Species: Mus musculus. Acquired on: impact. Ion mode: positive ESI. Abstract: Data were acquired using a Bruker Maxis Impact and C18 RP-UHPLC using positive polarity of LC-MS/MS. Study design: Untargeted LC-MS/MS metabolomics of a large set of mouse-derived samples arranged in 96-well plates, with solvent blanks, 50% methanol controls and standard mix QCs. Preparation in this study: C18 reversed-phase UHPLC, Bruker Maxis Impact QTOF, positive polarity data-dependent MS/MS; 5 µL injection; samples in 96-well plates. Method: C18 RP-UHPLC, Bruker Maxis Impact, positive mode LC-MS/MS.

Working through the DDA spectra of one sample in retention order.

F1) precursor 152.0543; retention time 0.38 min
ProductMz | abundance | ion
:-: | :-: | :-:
80.023 | 6 | 
107.034 | 5 | C3H7O4+ (CH3NO lost)
110.033 | 31 | 
111.032 | 5 | 
128.043 | 5 | 
134.041 | 4 | 
135.027 | 100 | C4H7O5+ (NH3 lost)
136.031 | 8 | 
152.053 | 22 | precursor
ID: Ion formula C4H10NO5+; adduct and structure open. Possibly formed in the source. (p = 0.93)

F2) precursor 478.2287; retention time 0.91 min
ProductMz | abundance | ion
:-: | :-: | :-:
70.065 | 8 | C4H8N+
101.069 | 4 | 
104.048 | 3 | 
120.079 | 100 | 
121.081 | 9 | 
129.067 | 4 | 
129.103 | 3 | 
141.100 | 3 | 
144.100 | 3 | 
165.099 | 65 | 
166.099 | 7 | 
167.074 | 4 | 
181.063 | 3 | 
181.096 | 5 | C9H13N2O2+
184.106 | 5 | C8H14N3O2+
186.089 | 16 | C12H12NO+
187.097 | 3 | 
188.066 | 3 | 
201.121 | 8 | C9H17N2O3+
203.099 | 92 | 
204.104 | 8 | 
209.090 | 7 | C10H13N2O3+
214.087 | 4 | 
217.115 | 8 | C9H17N2O4+
227.111 | 3 | 
230.115 | 2 | 
231.091 | 4 | 
231.118 | 4 | 
242.080 | 10 | C14H12NO3+
243.085 | 4 | 
247.109 | 6 | C18H15O+
248.140 | 2 | 
259.106 | 9 | C14H15N2O3+
276.133 | 15 | 
313.148 | 5 | C13H21N4O5+
336.151 | 3 | 
ID: Likely formula C22H31N5O7 ([M+H]+, ion C22H32N5O7+). (p = 0.91).
Chance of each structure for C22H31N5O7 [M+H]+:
- NC(=O)CCC(NC(=O)C(N)Cc1ccccc1)C(=O)N1CCCC1C(=O)NC(CO)C(=O)O (in silico) (0.22)
- other (0.78)

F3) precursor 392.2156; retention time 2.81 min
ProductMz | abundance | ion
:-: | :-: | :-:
70.065 | 24 | C4H8N+
72.080 | 7 | C4H10N+
84.045 | 7 | C4H6NO+
86.096 | 29 | C5H12N+
101.069 | 8 | C4H9N2O+
104.051 | 22 | 
110.069 | 19 | C5H8N3+
120.078 | 29 | 
124.085 | 14 | C6H10N3+
130.062 | 5 | C9H8N+
136.073 | 17 | 
147.111 | 6 | C6H15N2O2+
149.072 | 10 | 
156.098 | 5 | 
165.052 | 5 | C9H9O3+
166.083 | 10 | 
173.126 | 5 | C8H17N2O2+
181.060 | 5 | C8H9N2O3+
182.077 | 9 | C9H12NO3+
183.111 | 13 | C9H15N2O2+
183.149 | 7 | 
197.122 | 7 | 
201.120 | 15 | C9H17N2O3+
209.101 | 6 | 
211.143 | 8 | C11H19N2O2+
217.079 | 7 | C8H13N2O5+
221.100 | 5 | 
231.109 | 7 | C13H15N2O2+
233.125 | 6 | C13H17N2O2+
242.149 | 18 | 
243.077 | 6 | 
243.132 | 6 | C11H19N2O4+
244.164 | 8 | 
276.133 | 6 | 
279.132 | 100 | C14H19N2O4+
280.134 | 17 | 
ID: Likely formula C20H29N3O5 ([M+H]+, ion C20H30N3O5+). (p = 0.91).
Chance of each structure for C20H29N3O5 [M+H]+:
- Ile-Pro-Tyr, CCC(C)C(N)C(=O)N1CCCC1C(=O)NC(Cc1ccc(O)cc1)C(=O)O (0.06)
- Leu-Pro-Tyr, CC(C)CC(N)C(=O)N1CCCC1C(=O)NC(Cc1ccc(O)cc1)C(=O)O (0.06)
- other (0.88)

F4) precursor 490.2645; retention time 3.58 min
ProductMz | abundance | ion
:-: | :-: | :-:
70.064 | 14 | C4H8N+
86.095 | 19 | C5H12N+
110.069 | 4 | 
120.079 | 44 | 
121.082 | 4 | 
129.101 | 6 | C6H13N2O+
130.064 | 16 | C9H8N+
132.099 | 6 | 
141.101 | 4 | C7H13N2O+
151.072 | 5 | 
155.117 | 4 | C8H15N2O+
159.088 | 9 | C10H11N2+
166.084 | 5 | C9H12NO2+
175.083 | 13 | 
183.147 | 6 | C10H19N2O+
185.089 | 6 | C8H13N2O3+
187.105 | 9 | C8H15N2O3+
197.077 | 13 | 
197.123 | 4 | 
199.176 | 5 | 
200.138 | 7 | 
201.121 | 8 | C9H17N2O3+
215.136 | 5 | C10H19N2O3+
217.093 | 10 | 
219.078 | 6 | C16H11O+
229.119 | 6 | C15H17O2+
229.152 | 100 | C11H21N2O3+
230.120 | 4 | C8H16N5O3+
230.156 | 13 | 
233.147 | 4 | 
234.121 | 25 | C12H16N3O2+
235.107 | 11 | 
243.131 | 9 | C11H19N2O4+
262.118 | 4 | 
263.135 | 7 | 
317.166 | 5 | C14H25N2O6+
ID: Likely formula C24H35N5O6 ([M+H]+, ion C24H36N5O6+). (p = 0.95)

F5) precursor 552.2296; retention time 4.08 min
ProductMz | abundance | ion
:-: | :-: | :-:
185.164 | 1 | C10H21N2O+
213.159 | 1 | C11H21N2O2+
229.153 | 1 | C9H18FN6+
516.207 | 1 | C28H25F3N7+ (2 H2O lost)
517.216 | 1 | 
534.221 | 9 | C28H27F3N7O+ (H2O lost)
535.221 | 2 | 
536.231 | 2 | 
543.224 | 1 | 
550.193 | 1 | 
552.230 | 100 | precursor
ID: Ion C28H29F3N7O2+; neutral C28H28F3N7O2, RDBE 17; structure open.

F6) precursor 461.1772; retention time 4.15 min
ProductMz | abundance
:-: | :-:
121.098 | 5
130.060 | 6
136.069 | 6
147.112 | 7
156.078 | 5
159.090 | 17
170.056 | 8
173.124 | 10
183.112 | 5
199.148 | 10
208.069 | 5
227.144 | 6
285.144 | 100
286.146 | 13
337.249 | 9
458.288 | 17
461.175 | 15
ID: Unknown.

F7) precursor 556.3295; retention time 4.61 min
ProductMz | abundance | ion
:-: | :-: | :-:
126.019 | 28 | C5H4NO3+
145.099 | 21 | C11H13+
147.114 | 26 | C11H15+
149.131 | 14 | C11H17+
159.116 | 27 | C12H15+
161.130 | 21 | C12H17+
173.132 | 18 | C13H17+
175.146 | 13 | C13H19+
187.146 | 14 | C14H19+
199.146 | 20 | C15H19+
209.130 | 14 | C16H17+
211.146 | 16 | C16H19+
251.176 | 20 | C19H23+
253.193 | 37 | C19H25+
267.208 | 15 | C20H27+
269.188 | 42 | 
270.189 | 15 | 
271.203 | 26 | 
321.252 | 11 | 
349.286 | 38 | 
359.272 | 12 | 
367.298 | 66 | 
368.303 | 19 | 
377.282 | 95 | 
378.288 | 30 | 
379.297 | 12 | 
395.292 | 100 | 
396.297 | 35 | 
502.297 | 98 | C29H44NO4S+ (3 H2O lost)
503.301 | 43 | 
504.306 | 30 | 
520.308 | 72 | C29H46NO5S+ (2 H2O lost)
521.311 | 19 | 
522.321 | 17 | 
536.235 | 20 | 
554.246 | 28 | 
ID: Likely formula C29H49NO7S ([M+H]+, ion C29H50NO7S+). (p = 0.84).
Chance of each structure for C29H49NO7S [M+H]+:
- CC(=CCCC(C)C1CCC2C3C(O)C(O)C4CC(O)CCC4(C)C3CCC12C)C(=O)NCCS(=O)(=O)O (in silico) (0.07)
- CC(CCCC(C)C1CCC2C3C(=O)CC4CC(O)CCC4(C)C3CC(O)C12C)C(=O)NCCS(=O)(=O)O (in silico) (0.03)
- other (0.90)

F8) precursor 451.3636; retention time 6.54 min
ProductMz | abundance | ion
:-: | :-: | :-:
109.100 | 7 | C8H13+
112.086 | 11 | C5H10N3+
130.083 | 12 | 
172.105 | 47 | C7H14N3O2+
335.187 | 5 | 
392.320 | 14 | C23H42N3O2+ (C2H5NO lost)
434.337 | 14 | 
435.344 | 8 | 
451.364 | 100 | precursor
ID: Likely formula C25H46N4O3 ([M+H]+, ion C25H47N4O3+). (p = 0.92)

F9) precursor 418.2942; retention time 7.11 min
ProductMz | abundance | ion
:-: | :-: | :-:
91.055 | 6 | C7H7+
119.046 | 10 | C8H7O+
123.041 | 20 | C7H7O2+
136.073 | 100 | 
137.076 | 11 | 
147.042 | 9 | C9H7O2+
165.053 | 71 | C9H9O3+
166.055 | 5 | 
182.079 | 29 | C9H12NO3+
183.082 | 5 | 
321.207 | 5 | 
339.221 | 6 | 
357.231 | 6 | 
ID: Likely formula C25H39NO4 ([M+H]+, ion C25H40NO4+). (p = 0.96)

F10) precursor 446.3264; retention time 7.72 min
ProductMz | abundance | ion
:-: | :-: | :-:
97.099 | 3 | 
119.047 | 5 | C8H7O+
121.099 | 3 | 
123.042 | 15 | C7H7O2+
136.073 | 100 | 
137.078 | 8 | 
147.041 | 9 | C9H7O2+
165.053 | 61 | C9H9O3+
166.054 | 5 | 
182.079 | 41 | C9H12NO3+
183.080 | 5 | 
247.237 | 3 | 
443.331 | 3 | 
ID: Ion formula C27H44NO4+; adduct and structure open. Likely class: Carboxylic acids and derivatives. (p = 1.00)
